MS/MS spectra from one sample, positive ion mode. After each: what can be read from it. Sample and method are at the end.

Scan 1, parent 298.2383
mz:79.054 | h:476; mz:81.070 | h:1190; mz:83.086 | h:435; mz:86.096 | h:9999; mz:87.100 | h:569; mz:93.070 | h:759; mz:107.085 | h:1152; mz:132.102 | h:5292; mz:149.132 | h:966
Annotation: Composition C17H32NO3+; not identified further. Possibly formed in the source. Elutes at 6.8 min.
Annotated peaks: 79.054: C6H7+; 81.070: C6H9+; 83.086: C6H11+; 86.096: C5H12N+; 93.070: C7H9+; 107.085: C8H11+; 132.102: C6H14NO2+; 149.132: C11H17+

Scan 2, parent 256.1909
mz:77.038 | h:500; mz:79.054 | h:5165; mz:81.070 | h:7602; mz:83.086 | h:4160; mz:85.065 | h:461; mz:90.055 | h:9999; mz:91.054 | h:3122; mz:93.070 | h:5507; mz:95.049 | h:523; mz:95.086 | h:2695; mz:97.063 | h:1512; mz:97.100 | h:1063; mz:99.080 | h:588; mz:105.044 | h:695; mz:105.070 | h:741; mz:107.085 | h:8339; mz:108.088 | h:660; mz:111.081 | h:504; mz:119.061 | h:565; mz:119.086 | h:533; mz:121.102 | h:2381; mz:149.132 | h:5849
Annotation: FA 11:1 amide of alanine, C14H25NO3, [M+H]+ (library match). Elutes at 6.1 min.
Annotated peaks: 77.038: C6H5+; 79.054: C6H7+; 81.070: C6H9+; 83.086: C6H11+; 85.065: C5H9O+; 90.055: C3H8NO2+; 91.054: C7H7+; 93.070: C7H9+; 95.049: C6H7O+; 95.086: C7H11+; 97.100: C7H13+; 99.080: C6H11O+; 105.070: C8H9+; 107.085: C8H11+; 111.081: C7H11O+; 119.086: C9H11+; 121.102: C9H13+; 149.132: C11H17+

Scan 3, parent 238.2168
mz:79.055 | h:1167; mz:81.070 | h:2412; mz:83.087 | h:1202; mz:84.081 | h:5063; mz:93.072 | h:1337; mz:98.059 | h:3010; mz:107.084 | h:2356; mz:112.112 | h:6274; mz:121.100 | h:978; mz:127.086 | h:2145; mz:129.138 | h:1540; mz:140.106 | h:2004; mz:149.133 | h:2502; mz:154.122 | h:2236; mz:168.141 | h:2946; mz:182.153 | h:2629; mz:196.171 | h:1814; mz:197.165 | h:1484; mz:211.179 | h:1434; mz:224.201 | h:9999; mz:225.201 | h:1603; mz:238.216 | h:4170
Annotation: Composition C15H28NO+; not identified further. Possibly formed in the source. Elutes at 6.6 min.
Annotated peaks: 79.055: C6H7+; 81.070: C6H9+; 84.081: C5H10N+; 107.084: C8H11+; 112.112: C7H14N+; 121.100: C9H13+; 154.122: C9H16NO+; 182.153: C11H20NO+; 224.201: C14H26NO+; 238.216: C15H28NO+ precursor

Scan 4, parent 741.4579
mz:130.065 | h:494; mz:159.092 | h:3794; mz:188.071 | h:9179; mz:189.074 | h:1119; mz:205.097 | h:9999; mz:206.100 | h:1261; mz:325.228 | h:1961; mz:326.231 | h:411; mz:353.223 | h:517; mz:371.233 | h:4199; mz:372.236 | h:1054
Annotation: Composition C44H61N4O6+; not identified further. Elutes at 6.7 min.
Annotated peaks: 130.065: C9H8N+; 159.092: C10H11N2+; 188.071: C11H10NO2+; 205.097: C11H13N2O2+; 325.228: C21H29N2O+; 353.223: C22H29N2O2+; 371.233: C22H31N2O3+

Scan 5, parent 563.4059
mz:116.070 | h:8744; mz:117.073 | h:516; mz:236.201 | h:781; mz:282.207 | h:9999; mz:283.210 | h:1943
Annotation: Composition C32H55N2O6+; not identified further. Elutes at 6.4 min.
Annotated peaks: 116.070: C5H10NO2+; 236.201: C15H26NO+; 282.207: C16H28NO3+

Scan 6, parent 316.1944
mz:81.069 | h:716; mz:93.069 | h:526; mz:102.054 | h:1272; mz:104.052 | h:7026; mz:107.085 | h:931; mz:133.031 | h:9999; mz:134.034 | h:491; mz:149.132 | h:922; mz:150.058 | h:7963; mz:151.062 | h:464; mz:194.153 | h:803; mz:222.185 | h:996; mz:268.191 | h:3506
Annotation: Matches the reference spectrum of FA 11:1 amide of methionine: C16H29NO3S, ion [M+H]+. Double-bond position and branching are not determined. Elutes at 6.5 min.
Annotated peaks: 81.069: C6H9+; 93.069: C7H9+; 102.054: C4H8NO2+; 104.052: C4H10NS+; 107.085: C8H11+; 133.031: C5H9O2S+; 149.132: C11H17+; 150.058: C5H12NO2S+; 194.153: C12H20NO+; 222.185: C14H24NO+; 268.191: C15H26NO3+

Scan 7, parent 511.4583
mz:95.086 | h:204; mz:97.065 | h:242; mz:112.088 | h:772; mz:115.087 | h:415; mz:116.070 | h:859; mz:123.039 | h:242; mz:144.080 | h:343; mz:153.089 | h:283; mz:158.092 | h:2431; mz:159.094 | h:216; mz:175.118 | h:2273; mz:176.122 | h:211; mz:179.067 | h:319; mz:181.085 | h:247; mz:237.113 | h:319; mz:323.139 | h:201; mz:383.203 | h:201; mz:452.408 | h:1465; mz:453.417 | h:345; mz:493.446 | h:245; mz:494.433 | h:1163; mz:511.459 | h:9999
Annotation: Ion C29H59N4O3+, likely [M+H]+ of C29H58N4O3; structure open. Elutes at 8.2 min.
Annotated peaks: 95.086: C7H11+; 97.065: C6H9O+; 115.087: C5H11N2O+; 116.070: C5H10NO2+; 144.080: C10H10N+; 153.089: C7H11N3O+•; 158.092: C6H12N3O2+; 175.118: C6H15N4O2+; 181.085: C10H13O3+; 493.446: C29H57N4O2+; 494.433: C29H56N3O3+; 511.459: C29H59N4O3+ precursor
Possible structures for C29H58N4O3 [M+H]+ (probability): Arg-C23:0, CCCCCCCCCCCCCCCCCCCCCCC(=O)NC(CCCNC(=N)N)C(=O)O (in silico): 11%; not listed: 89%

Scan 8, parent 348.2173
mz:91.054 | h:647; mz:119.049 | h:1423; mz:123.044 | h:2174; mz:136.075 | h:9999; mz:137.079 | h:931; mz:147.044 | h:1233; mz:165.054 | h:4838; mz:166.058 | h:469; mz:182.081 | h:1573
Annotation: Composition C20H30NO4+; not identified further. Likely class: Carboxylic acids and derivatives. Elutes at 6.1 min.
Annotated peaks: 91.054: C7H7+; 119.049: C8H7O+; 136.075: C8H10NO+; 147.044: C9H7O2+; 165.054: C9H9O3+; 182.081: C9H12NO3+

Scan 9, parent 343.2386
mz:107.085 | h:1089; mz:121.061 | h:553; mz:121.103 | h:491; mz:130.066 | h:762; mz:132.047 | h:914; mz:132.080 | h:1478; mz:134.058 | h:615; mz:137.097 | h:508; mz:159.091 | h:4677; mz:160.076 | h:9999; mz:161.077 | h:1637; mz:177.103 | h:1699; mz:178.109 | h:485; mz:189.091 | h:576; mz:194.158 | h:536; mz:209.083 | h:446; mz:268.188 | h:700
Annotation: Ion C21H31N2O2+, likely [M+H]+ of C21H30N2O2; structure open. Elutes at 6.9 min.
Annotated peaks: 107.085: C8H11+; 130.066: C9H8N+; 132.080: C9H10N+; 159.091: C10H11N2+; 160.076: C10H10NO+; 177.103: C10H13N2O+; 189.091: C12H13O2+

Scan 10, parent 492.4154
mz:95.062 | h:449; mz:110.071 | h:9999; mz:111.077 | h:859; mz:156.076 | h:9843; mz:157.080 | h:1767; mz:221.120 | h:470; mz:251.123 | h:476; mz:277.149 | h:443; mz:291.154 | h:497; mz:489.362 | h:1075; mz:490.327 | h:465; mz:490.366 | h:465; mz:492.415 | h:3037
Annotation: [M+H]+ of C29H53N3O3; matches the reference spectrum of CCCCCCCCCCCCCCCCCCCCCCC(=O)NC(Cc1ncc[nH]1)C(=O)O. Chain, branch and double-bond positions are not determined. Elutes at 8.3 min.
Annotated peaks: 110.071: C5H8N3+; 156.076: C6H10N3O2+; 492.415: C29H54N3O3+ precursor

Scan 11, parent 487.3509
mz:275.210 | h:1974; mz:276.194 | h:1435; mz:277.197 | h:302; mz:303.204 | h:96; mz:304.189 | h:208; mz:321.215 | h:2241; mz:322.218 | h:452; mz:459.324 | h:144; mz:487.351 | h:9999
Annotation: Ion C27H48N2NaO4+, likely [M+Na]+ of C27H48N2O4; structure open. Elutes at 7.7 min.
Annotated peaks: 275.210: C15H28N2NaO+; 276.194: C17H26NO2+; 303.204: C16H28N2NaO2+; 321.215: C16H30N2NaO3+; 487.351: C27H48N2NaO4+ precursor
Possible structures for C27H48N2O4 [M+Na]+ (probability): C=CCCCCCCCCC(=O)NCCCC(NC(=O)CCCCCCCCC=C)C(=O)O (in silico): 17%; not listed: 83%

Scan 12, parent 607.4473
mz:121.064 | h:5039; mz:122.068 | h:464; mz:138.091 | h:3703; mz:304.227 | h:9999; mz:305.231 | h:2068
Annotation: Composition C38H59N2O4+; not identified further. Elutes at 6.6 min.
Annotated peaks: 121.064: C8H9O+; 138.091: C8H12NO+; 304.227: C19H30NO2+

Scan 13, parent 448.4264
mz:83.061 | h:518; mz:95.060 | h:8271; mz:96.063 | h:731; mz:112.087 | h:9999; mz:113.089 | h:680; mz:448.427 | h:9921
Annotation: Ion C28H54N3O+, likely [M+H]+ of C28H53N3O; structure open. Elutes at 8.4 min.
Annotated peaks: 83.061: C4H7N2+; 95.060: C5H7N2+; 112.087: C5H10N3+; 448.427: C28H54N3O+ precursor
Possible structures for C28H53N3O [M+H]+ (probability): histamine-C23:0, CCCCCCCCCCCCCCCCCCCCCCC(=O)NCCc1ncc[nH]1: 10%; not listed: 90%

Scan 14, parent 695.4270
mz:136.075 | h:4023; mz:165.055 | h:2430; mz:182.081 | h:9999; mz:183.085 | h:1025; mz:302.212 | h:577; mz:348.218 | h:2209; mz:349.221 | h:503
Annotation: Composition C40H59N2O8+; not identified further. Likely class: Carboxylic acids and derivatives. Elutes at 6.1 min.
Annotated peaks: 136.075: C8H10NO+; 165.055: C9H9O3+; 182.081: C9H12NO3+; 302.212: C19H28NO2+; 348.218: C20H30NO4+

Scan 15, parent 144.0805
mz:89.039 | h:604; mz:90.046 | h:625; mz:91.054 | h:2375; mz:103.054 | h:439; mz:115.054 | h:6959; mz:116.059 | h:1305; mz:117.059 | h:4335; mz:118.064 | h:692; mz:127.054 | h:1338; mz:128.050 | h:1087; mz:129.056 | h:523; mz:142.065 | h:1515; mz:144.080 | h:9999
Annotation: Composition C10H10N+; not identified further. Elutes at 7.3 min.
Annotated peaks: 89.039: C7H5+; 91.054: C7H7+; 103.054: C8H7+; 115.054: C9H7+; 127.054: C10H7+; 128.050: C9H6N+; 144.080: C10H10N+ precursor

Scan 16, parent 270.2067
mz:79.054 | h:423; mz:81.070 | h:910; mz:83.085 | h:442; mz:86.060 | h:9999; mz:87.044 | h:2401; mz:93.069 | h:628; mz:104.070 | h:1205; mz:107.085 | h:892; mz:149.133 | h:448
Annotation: Composition C15H28NO3+; not identified further. Likely class: Carboxylic acids and derivatives. Elutes at 5.9 min.
Annotated peaks: 79.054: C6H7+; 81.070: C6H9+; 83.085: C6H11+; 86.060: C4H8NO+; 87.044: C4H7O2+; 93.069: C7H9+; 104.070: C4H10NO2+; 107.085: C8H11+; 149.133: C11H17+

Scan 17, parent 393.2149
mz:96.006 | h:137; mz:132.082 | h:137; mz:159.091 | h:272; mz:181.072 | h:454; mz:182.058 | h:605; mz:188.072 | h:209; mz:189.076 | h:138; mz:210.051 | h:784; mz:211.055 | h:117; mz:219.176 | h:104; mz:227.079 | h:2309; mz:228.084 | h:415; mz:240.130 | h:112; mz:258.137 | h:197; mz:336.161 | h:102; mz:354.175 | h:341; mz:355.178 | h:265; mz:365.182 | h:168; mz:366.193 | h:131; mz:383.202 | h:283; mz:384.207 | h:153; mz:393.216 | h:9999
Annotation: Ion C22H30N2NaO3+, likely [M+Na]+ of C22H30N2O3; structure open. Another ion of the same compound would help confirm this. Elutes at 6.7 min.
Annotated peaks: 159.091: C10H11N2+; 181.072: C10H10N2Na+; 182.058: C10H9NNaO+; 227.079: C11H12N2NaO2+; 365.182: C20H26N2NaO3+; 393.216: C22H30N2NaO3+ precursor

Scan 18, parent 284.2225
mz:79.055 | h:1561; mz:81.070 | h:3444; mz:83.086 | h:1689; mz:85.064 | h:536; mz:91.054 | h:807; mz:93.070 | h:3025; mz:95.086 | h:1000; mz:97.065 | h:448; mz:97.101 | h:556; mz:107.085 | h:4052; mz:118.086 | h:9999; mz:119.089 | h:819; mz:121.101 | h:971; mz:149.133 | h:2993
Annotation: Composition C16H30NO3+; not identified further. Possibly formed in the source. Elutes at 6.6 min.
Annotated peaks: 79.055: C6H7+; 81.070: C6H9+; 83.086: C6H11+; 85.064: C5H9O+; 91.054: C7H7+; 93.070: C7H9+; 95.086: C7H11+; 97.065: C6H9O+; 97.101: C7H13+; 107.085: C8H11+; 118.086: C5H12NO2+; 121.101: C9H13+; 149.133: C11H17+

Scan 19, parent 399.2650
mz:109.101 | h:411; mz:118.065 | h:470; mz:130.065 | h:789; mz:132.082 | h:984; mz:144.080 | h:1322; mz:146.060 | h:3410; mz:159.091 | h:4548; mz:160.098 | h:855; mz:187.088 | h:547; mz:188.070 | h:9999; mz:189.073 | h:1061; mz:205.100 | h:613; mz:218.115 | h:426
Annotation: Ion C24H35N2O3+, likely [M+H]+ of C24H34N2O3; structure open. Elutes at 7.3 min.
Annotated peaks: 109.101: C8H13+; 118.065: C8H8N+; 130.065: C9H8N+; 144.080: C10H10N+; 146.060: C9H8NO+; 159.091: C10H11N2+; 188.070: C11H10NO2+; 205.100: C16H13+

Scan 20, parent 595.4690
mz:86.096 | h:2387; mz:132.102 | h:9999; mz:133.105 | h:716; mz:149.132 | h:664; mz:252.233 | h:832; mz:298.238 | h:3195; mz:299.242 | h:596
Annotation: Composition C34H63N2O6+; not identified further. Likely class: Carboxylic acids and derivatives. Elutes at 6.8 min.
Annotated peaks: 86.096: C5H12N+; 132.102: C6H14NO2+; 149.132: C11H17+; 252.233: C16H30NO+; 298.238: C17H32NO3+

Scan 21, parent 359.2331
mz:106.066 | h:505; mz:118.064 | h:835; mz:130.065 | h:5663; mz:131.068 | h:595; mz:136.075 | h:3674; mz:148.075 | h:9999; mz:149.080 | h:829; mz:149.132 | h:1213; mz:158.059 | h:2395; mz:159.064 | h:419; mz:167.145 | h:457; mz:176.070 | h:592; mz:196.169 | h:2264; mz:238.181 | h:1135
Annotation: Tentative composition C21H31N2O3+. Elutes at 6.8 min.
Annotated peaks: 118.064: C8H8N+; 130.065: C9H8N+; 136.075: C8H10NO+; 148.075: C9H10NO+; 149.132: C11H17+; 158.059: C10H8NO+; 176.070: C10H10NO2+; 196.169: C12H22NO+; 238.181: C14H24NO2+

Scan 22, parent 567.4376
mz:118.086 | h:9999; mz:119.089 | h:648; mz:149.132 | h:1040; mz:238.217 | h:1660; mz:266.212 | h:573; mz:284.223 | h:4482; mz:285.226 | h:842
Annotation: Composition C32H59N2O6+; not identified further. Elutes at 6.6 min.
Annotated peaks: 118.086: C5H12NO2+; 149.132: C11H17+; 238.217: C15H28NO+; 266.212: C16H28NO2+; 284.223: C16H30NO3+

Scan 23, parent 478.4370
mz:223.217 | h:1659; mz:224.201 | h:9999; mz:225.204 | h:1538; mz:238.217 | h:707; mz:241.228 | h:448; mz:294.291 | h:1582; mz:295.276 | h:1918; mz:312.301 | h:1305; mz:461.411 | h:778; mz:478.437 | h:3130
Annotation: Ion C29H56N3O2+, likely [M+H]+ of C29H55N3O2; structure open. Elutes at 6.5 min.
Annotated peaks: 223.217: C14H27N2+; 224.201: C14H26NO+; 238.217: C15H28NO+; 241.228: C14H29N2O+; 294.291: C18H36N3+; 312.301: C18H38N3O+; 461.411: C29H53N2O2+; 478.437: C29H56N3O2+ precursor
Possible structures for C29H55N3O2 [M+H]+ (probability): C=CCCCCCCCCC(=O)NCCCCNCCCNC(=O)CCCCCCCCC=C (in silico): 18%; not listed: 82%

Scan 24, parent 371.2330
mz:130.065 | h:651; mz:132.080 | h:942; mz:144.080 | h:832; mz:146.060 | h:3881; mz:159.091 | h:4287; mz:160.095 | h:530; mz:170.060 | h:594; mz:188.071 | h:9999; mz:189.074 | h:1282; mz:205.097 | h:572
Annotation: Composition C22H31N2O3+; not identified further. Elutes at 6.7 min.
Annotated peaks: 130.065: C9H8N+; 132.080: C9H10N+; 144.080: C10H10N+; 146.060: C9H8NO+; 159.091: C10H11N2+; 170.060: C11H8NO+; 188.071: C11H10NO2+; 205.097: C11H13N2O2+

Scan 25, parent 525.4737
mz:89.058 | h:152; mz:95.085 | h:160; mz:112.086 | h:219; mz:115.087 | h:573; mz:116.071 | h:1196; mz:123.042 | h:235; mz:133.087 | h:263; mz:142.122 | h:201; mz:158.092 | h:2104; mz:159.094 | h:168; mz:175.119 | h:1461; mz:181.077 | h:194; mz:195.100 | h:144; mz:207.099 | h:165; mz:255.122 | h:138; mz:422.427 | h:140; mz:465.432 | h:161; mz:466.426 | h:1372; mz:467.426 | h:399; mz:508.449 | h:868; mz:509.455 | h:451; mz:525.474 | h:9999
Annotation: Ion C30H61N4O3+, likely [M+H]+ of C30H60N4O3; structure open. Elutes at 8.5 min.
Annotated peaks: 95.085: C7H11+; 112.086: C5H10N3+; 115.087: C5H11N2O+; 116.071: C5H10NO2+; 142.122: C8H16NO+; 158.092: C6H12N3O2+; 175.119: C6H15N4O2+; 466.426: C29H56NO3+; 508.449: C30H58N3O3+; 525.474: C30H61N4O3+ precursor
Possible structures for C30H60N4O3 [M+H]+ (probability): CCCCCCCCCCCCCCCCCCCCCCCC(=O)NC(CCCNC(=N)N)C(=O)O (in silico): 11%; not listed: 89%

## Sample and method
Instrument: maXis
Run type: standard
Method: LC-MS/MS positive mode, maXis Q-ToF
Material: synthetic N-acyl amide mixture from C11:1 fatty acid
Study: Synthetic mixtures of acyl amides
Tags: acyl amides, lipid
